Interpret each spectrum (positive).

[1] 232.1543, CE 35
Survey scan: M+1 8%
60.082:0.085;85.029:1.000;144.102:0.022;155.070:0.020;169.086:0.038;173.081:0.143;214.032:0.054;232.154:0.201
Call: Lipid CAR 4:0 (C11H22NO4, [M]+), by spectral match. Observed at 147 s.
Fragment ions: m/z 60.082 C3H10N+ (loss of C8H12O4) | m/z 85.029 C4H5O2+ (loss of C7H17NO2) | m/z 144.102 C7H14NO2+ (loss of C4H8O2) | m/z 173.081 C8H13O4+ (loss of C3H9N) | m/z 232.154 C11H22NO4+ (precursor)

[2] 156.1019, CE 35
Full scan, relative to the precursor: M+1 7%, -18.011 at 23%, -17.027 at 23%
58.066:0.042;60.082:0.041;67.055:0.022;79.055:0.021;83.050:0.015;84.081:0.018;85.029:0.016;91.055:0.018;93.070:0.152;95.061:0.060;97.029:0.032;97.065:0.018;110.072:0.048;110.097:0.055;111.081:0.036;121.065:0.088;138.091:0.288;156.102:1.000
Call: Ion formula C8H14NO2+; adduct and structure open. Estimated probability 0.99. Observed at 172 s.
Fragment ions: m/z 58.066 C3H8N+ (loss of C5H6O2) | m/z 60.082 C3H10N+ (loss of C5H4O2) | m/z 67.055 C5H7+ (loss of C3H7NO2) | m/z 79.055 C6H7+ (loss of C2H7NO2) | m/z 83.050 C5H7O+ (loss of C3H7NO) | m/z 84.081 C5H10N+ (loss of C3H4O2) | m/z 85.029 C4H5O2+ (loss of C4H9N) | m/z 91.055 C7H7+ (loss of CH7NO2) | m/z 93.070 C7H9+ (loss of CH5NO2) | m/z 97.029 C5H5O2+ (loss of C3H9N) | m/z 97.065 C6H9O+ (loss of C2H5NO) | m/z 110.097 C7H12N+ (loss of CH2O2) | m/z 111.081 C7H11O+ (loss of CH3NO) | m/z 121.065 C8H9O+ (loss of H2O + NH3) | m/z 138.091 C8H12NO+ (loss of H2O) | m/z 156.102 C8H14NO2+ (precursor)

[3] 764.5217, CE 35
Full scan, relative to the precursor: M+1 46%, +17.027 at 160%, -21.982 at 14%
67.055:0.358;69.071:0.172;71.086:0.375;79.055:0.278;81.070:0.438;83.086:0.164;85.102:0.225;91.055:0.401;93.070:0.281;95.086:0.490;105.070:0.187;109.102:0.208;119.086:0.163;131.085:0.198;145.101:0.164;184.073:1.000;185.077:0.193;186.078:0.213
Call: Ion formula C43H75NO8P+; adduct and structure open. Class: Glycerophospholipids. Estimated probability 1.00. Observed at 155 s.
Fragment ions: m/z 67.055 C5H7+ | m/z 69.071 C5H9+ | m/z 71.086 C5H11+ | m/z 79.055 C6H7+ | m/z 81.070 C6H9+ | m/z 83.086 C6H11+ | m/z 85.102 C6H13+ | m/z 91.055 C7H7+ | m/z 93.070 C7H9+ | m/z 95.086 C7H11+ | m/z 105.070 C8H9+ | m/z 109.102 C8H13+ | m/z 119.086 C9H11+ | m/z 131.085 C10H11+ | m/z 145.101 C11H13+ | m/z 184.073 C5H15NO4P+

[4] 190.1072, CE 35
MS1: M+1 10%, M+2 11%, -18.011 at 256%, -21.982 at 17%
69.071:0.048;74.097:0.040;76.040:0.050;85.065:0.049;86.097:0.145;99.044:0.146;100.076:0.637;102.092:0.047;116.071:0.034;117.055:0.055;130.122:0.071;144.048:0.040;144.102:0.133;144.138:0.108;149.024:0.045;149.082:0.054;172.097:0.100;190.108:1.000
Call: Ion formula C8H16NO4+; adduct and structure open. Estimated probability 0.99. Observed at 173 s.
Fragment ions: m/z 69.071 C5H9+ (loss of C3H7NO4) | m/z 74.097 C4H12N+ (loss of C4H4O4) | m/z 76.040 C2H6NO2+ (loss of C6H10O2) | m/z 85.065 C5H9O+ (loss of C3H7NO3) | m/z 86.097 C5H12N+ (loss of C3H4O4) | m/z 99.044 C5H7O2+ (loss of C3H9NO2) | m/z 100.076 C5H10NO+ (loss of C3H6O3) | m/z 102.092 C5H12NO+ (loss of C3H4O3) | m/z 116.071 C5H10NO2+ (loss of C3H6O2) | m/z 117.055 C5H9O3+ (loss of C3H7NO) | m/z 144.102 C7H14NO2+ (loss of CH2O2) | m/z 149.082 C6H13O4+ (loss of C2H3N) | m/z 172.097 C8H14NO3+ (loss of H2O) | m/z 190.108 C8H16NO4+ (precursor)

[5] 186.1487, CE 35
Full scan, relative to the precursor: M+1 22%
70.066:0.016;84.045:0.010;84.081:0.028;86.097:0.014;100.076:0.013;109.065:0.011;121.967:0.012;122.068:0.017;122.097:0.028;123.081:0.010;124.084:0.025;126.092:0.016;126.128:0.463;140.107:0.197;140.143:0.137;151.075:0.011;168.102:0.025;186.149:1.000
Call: Likely formula C10H19NO2 ([M+H]+, ion C10H20NO2+). Class: Carboxylic acids and derivatives. Estimated probability 0.98. Observed at 151 s.
Fragment ions: m/z 84.081 C5H10N+ (loss of C5H10O2) | m/z 122.097 C8H12N+ (loss of C2H8O2) | m/z 126.128 C8H16N+ (loss of C2H4O2) | m/z 140.107 C8H14NO+ (loss of C2H6O) | m/z 140.143 C9H18N+ (loss of CH2O2) | m/z 186.149 C10H20NO2+ (precursor)

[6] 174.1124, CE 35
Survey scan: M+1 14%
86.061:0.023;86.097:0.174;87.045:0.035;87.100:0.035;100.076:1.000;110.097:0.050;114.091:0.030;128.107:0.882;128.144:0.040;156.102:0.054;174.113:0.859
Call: Likely formula C8H15NO3 ([M+H]+, ion C8H16NO3+). Estimated probability 0.91. Observed at 149 s.
Fragment ions: m/z 86.097 C5H12N+ (loss of C3H4O3) | m/z 100.076 C5H10NO+ (loss of C3H6O2) | m/z 110.097 C7H12N+ (loss of CH2O2 + H2O) | m/z 128.107 C7H14NO+ (loss of CH2O2) | m/z 156.102 C8H14NO2+ (loss of H2O) | m/z 174.113 C8H16NO3+ (precursor)

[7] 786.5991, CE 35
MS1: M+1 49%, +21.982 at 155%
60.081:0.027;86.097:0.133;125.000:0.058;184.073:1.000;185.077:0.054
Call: phosphatidylcholine; PC 36:2; C44H84NO8P; [M+H]+. Observed at 166 s.
Fragment ions: m/z 86.097 C5H12N+ | m/z 125.000 C2H6O4P+ | m/z 184.073 C5H15NO4P+

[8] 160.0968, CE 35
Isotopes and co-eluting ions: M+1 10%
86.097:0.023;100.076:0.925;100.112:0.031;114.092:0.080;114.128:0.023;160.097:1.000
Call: Likely formula C7H13NO3 ([M+H]+, ion C7H14NO3+). Estimated probability 0.97. Observed at 171 s.
Fragment ions: m/z 100.076 C5H10NO+ (loss of C2H4O2) | m/z 114.092 C6H12NO+ (loss of CH2O2) | m/z 160.097 C7H14NO3+ (precursor)

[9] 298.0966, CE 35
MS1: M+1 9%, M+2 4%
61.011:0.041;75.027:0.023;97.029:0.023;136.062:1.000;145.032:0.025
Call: C11H15N5O3S, seen as [M+H]+. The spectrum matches 5'-methylthioadenosine, n1cn(C2OC(CSC)C(O)C2O)c2ncnc(N)c12 (MSI level 2). Observed at 149 s.
Fragment ions: m/z 61.011 C2H5S+ | m/z 75.027 C3H7S+ | m/z 97.029 C5H5O2+ | m/z 136.062 C5H6N5+ protonated adenine | m/z 145.032 C6H9O2S+ (loss of C5H7N5O)

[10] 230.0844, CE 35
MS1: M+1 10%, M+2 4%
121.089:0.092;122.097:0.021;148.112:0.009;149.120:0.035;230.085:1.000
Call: Ion formula C10H16NO3S+; adduct and structure open. Estimated probability 0.93. Observed at 177 s.
Fragment ions: m/z 122.097 C8H12N+ (loss of C2H4O3S) | m/z 148.112 C10H14N+ (loss of H2O3S) | m/z 230.085 C10H16NO3S+ (precursor)

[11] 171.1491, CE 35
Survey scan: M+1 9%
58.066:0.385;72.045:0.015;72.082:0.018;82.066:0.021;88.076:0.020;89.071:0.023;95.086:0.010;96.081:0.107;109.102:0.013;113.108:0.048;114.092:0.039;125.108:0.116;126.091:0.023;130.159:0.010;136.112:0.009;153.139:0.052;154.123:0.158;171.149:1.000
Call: Likely formula C9H18N2O ([M+H]+, ion C9H19N2O+). Estimated probability 0.72. Observed at 179 s.
Fragment ions: m/z 58.066 C3H8N+ (loss of C6H11NO) | m/z 72.082 C4H10N+ (loss of C5H9NO) | m/z 82.066 C5H8N+ (loss of C4H11NO) | m/z 88.076 C4H10NO+ (loss of C5H9N) | m/z 89.071 C3H9N2O+ (loss of C6H10) | m/z 96.081 C6H10N+ (loss of C3H9NO) | m/z 113.108 C6H13N2+ (loss of C3H6O) | m/z 114.092 C6H12NO+ (loss of C3H7N) | m/z 125.108 C7H13N2+ (loss of C2H6O) | m/z 126.091 C7H12NO+ (loss of C2H7N) | m/z 153.139 C9H17N2+ (loss of H2O) | m/z 154.123 C9H16NO+ (loss of NH3) | m/z 171.149 C9H19N2O+ (precursor)

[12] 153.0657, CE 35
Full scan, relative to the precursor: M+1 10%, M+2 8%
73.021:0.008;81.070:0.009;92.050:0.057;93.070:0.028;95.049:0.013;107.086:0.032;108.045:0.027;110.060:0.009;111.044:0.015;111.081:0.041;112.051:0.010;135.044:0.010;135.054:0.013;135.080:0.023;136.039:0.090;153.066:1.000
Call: Likely formula C7H8N2O2 ([M+H]+, ion C7H9N2O2+). Estimated probability 0.96. Observed at 153 s.
Chance of each structure for C7H8N2O2 [M+H]+: 43% N1-Methyl-4-pyridone-3-carboxamide, Cn1ccc(=O)c(C(N)=O)c1 | 9% 5-methyl-4-oxo-3H-pyridine-3-carboxamide, CC1=CN=CC(C(N)=O)C1=O | 4% 3-Amino-4-hydroxybenzamide, NC(=O)c1ccc(O)c(N)c1 | 3% 6-methyl-4-oxo-1H-pyridine-3-carboxamide, Cc1cc(=O)c(C(N)=O)c[nH]1 | 3% 5-amino-2-hydroxybenzamide, NC(=O)c1cc(N)ccc1O | 38% none of these
Fragment ions: m/z 81.070 C6H9+ (loss of CN2O2) | m/z 92.050 C6H6N+ (loss of CH3NO2) | m/z 95.049 C6H7O+ (loss of CH2N2O) | m/z 108.045 C6H6NO+ (loss of CH3NO) | m/z 110.060 C6H8NO+ (loss of HNCO) | m/z 111.044 C6H7O2+ (loss of CH2N2) | m/z 135.054 C7H7N2O+ (loss of H2O) | m/z 136.039 C7H6NO2+ (loss of NH3) | m/z 153.066 C7H9N2O2+ (precursor)

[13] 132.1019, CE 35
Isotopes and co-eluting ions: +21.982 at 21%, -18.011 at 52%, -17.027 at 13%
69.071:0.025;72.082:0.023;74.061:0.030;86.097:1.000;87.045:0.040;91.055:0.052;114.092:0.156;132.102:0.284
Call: Likely formula C6H13NO2 ([M+H]+, ion C6H14NO2+). Estimated probability 0.95. Observed at 163 s.
Chance of each structure for C6H13NO2 [M+H]+: 5% 2-(propylamino)propanoic acid, CCCNC(C)C(=O)O | 5% Leucine, CC(C)CC(N)C(=O)O | 90% none of these
Fragment ions: m/z 86.097 C5H12N+ (loss of CH2O2) | m/z 87.045 C4H7O2+ (loss of C2H7N) | m/z 114.092 C6H12NO+ (loss of H2O) | m/z 132.102 C6H14NO2+ (precursor)

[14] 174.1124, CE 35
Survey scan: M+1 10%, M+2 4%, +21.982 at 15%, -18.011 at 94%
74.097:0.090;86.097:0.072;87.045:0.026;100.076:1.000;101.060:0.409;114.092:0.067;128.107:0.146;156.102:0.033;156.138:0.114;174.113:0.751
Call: Likely formula C8H15NO3 ([M+H]+, ion C8H16NO3+). Estimated probability 0.95. Observed at 173 s.
Fragment ions: m/z 74.097 C4H12N+ (loss of C4H4O3) | m/z 86.097 C5H12N+ (loss of C3H4O3) | m/z 100.076 C5H10NO+ (loss of C3H6O2) | m/z 101.060 C5H9O2+ (loss of C3H7NO) | m/z 114.092 C6H12NO+ (loss of C2H4O2) | m/z 128.107 C7H14NO+ (loss of CH2O2) | m/z 174.113 C8H16NO3+ (precursor)

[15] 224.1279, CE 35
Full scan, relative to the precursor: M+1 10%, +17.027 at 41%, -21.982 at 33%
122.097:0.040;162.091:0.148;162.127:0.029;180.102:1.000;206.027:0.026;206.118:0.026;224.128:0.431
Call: Tentative composition C12H18NO3+. Estimated probability 0.70. Observed at 162 s.
Fragment ions: m/z 162.091 C10H12NO+ (loss of C2H6O2) | m/z 180.102 C10H14NO2+ (loss of C2H4O) | m/z 224.128 C12H18NO3+ (precursor)

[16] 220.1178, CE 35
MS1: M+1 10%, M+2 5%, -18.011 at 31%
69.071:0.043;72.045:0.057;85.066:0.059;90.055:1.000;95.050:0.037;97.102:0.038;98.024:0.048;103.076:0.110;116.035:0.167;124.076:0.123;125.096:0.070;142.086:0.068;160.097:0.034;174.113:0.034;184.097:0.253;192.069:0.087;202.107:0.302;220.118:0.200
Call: Neutral formula C9H17NO5 ([M+H]+); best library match pantothenic acid, SMILES CC(C)(CO)C(O)C(=O)NCCC(=O)O. Belongs to Organooxygen compounds. Observed at 177 s.
Fragment ions: m/z 69.071 C5H9+ (loss of C4H9NO5) | m/z 72.045 C3H6NO+ (loss of C6H12O4) | m/z 85.066 C5H9O+ (loss of C4H9NO4) | m/z 90.055 C3H8NO2+ (loss of C6H10O3) | m/z 95.050 C6H7O+ (loss of C3H11NO4) | m/z 98.024 C4H4NO2+ (loss of C5H14O3) | m/z 103.076 C5H11O2+ from *C(O)C(C)(C)CO | m/z 116.035 C4H6NO3+ from *C(=O)NCCC(=O)O | m/z 124.076 C7H10NO+ (loss of C2H8O4) | m/z 142.086 C7H12NO2+ (loss of C2H6O3) | m/z 160.097 C7H14NO3+ from *CNC(=O)C(O)C(C)(C)CO | m/z 174.113 C8H16NO3+ (loss of CH2O2) | m/z 184.097 C9H14NO3+ (loss of 2 H2O) | m/z 202.107 C9H16NO4+ (loss of H2O) | m/z 220.118 C9H18NO5+ (precursor)

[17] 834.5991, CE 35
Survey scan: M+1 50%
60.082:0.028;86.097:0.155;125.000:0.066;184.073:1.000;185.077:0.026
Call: Lipid: PC 40:6 (C48H84NO8P, [M+H]+). Observed at 168 s.
Fragment ions: m/z 86.097 C5H12N+ | m/z 125.000 C2H6O4P+ | m/z 184.073 C5H15NO4P+

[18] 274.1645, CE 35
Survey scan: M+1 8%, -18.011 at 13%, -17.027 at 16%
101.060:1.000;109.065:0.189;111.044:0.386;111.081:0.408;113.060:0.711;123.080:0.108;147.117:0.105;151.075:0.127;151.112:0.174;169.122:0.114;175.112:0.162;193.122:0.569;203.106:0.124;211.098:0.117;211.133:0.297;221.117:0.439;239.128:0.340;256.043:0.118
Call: Likely formula C13H20O5 ([M+NH4]+, ion C13H24NO5+). Estimated probability 0.89. Observed at 151 s.
Fragment ions: m/z 101.060 C5H9O2+ (loss of C8H15NO3) | m/z 109.065 C7H9O+ (loss of C6H15NO4) | m/z 111.044 C6H7O2+ (loss of C7H17NO3) | m/z 111.081 C7H11O+ (loss of C6H13NO4) | m/z 113.060 C6H9O2+ (loss of C7H15NO3) | m/z 123.080 C8H11O+ (loss of C5H13NO4) | m/z 147.117 C11H15+ (loss of C2H9NO5) | m/z 151.112 C10H15O+ (loss of C3H9NO4) | m/z 169.122 C10H17O2+ (loss of C3H7NO3) | m/z 175.112 C12H15O+ (loss of CH9NO4) | m/z 193.122 C12H17O2+ (loss of CH7NO3) | m/z 203.106 C13H15O2+ (loss of H9NO3) | m/z 211.098 C11H15O4+ (loss of C2H9NO) | m/z 211.133 C12H19O3+ (loss of CH5NO2) | m/z 221.117 C13H17O3+ (loss of 2 H2O + NH3) | m/z 239.128 C13H19O4+ (loss of H2O + NH3)

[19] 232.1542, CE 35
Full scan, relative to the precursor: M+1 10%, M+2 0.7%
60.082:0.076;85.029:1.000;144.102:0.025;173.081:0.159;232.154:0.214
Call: Lipid CAR 4:0 (C11H22NO4, [M]+), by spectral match. The spectrum gives chain length, not branching or attachment site. (acylcarnitine). Observed at 169 s.
Fragment ions: m/z 60.082 C3H10N+ (loss of C8H12O4) | m/z 85.029 C4H5O2+ (loss of C7H17NO2) | m/z 144.102 C7H14NO2+ (loss of C4H8O2) | m/z 173.081 C8H13O4+ (loss of C3H9N) | m/z 232.154 C11H22NO4+ (precursor)

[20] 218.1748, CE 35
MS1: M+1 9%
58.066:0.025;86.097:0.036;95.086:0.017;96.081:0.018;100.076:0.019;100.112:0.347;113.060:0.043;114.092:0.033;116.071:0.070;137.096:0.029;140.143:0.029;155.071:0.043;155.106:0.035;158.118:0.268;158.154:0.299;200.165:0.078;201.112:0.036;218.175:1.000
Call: Ion formula C11H24NO3+; adduct and structure open. Estimated probability 0.98. Observed at 157 s.
Fragment ions: m/z 58.066 C3H8N+ (loss of C8H16O3) | m/z 86.097 C5H12N+ (loss of C6H12O3) | m/z 95.086 C7H11+ (loss of C4H13NO3) | m/z 96.081 C6H10N+ (loss of C5H14O3) | m/z 100.076 C5H10NO+ (loss of C6H14O2) | m/z 100.112 C6H14N+ (loss of C5H10O3) | m/z 113.060 C6H9O2+ (loss of C5H15NO) | m/z 114.092 C6H12NO+ (loss of C5H12O2) | m/z 116.071 C5H10NO2+ (loss of C6H14O) | m/z 137.096 C9H13O+ (loss of C2H11NO2) | m/z 140.143 C9H18N+ (loss of C2H6O3) | m/z 155.106 C9H15O2+ (loss of C2H9NO) | m/z 158.118 C8H16NO2+ (loss of C3H8O) | m/z 158.154 C9H20NO+ (loss of C2H4O2) | m/z 200.165 C11H22NO2+ (loss of H2O) | m/z 218.175 C11H24NO3+ (precursor)

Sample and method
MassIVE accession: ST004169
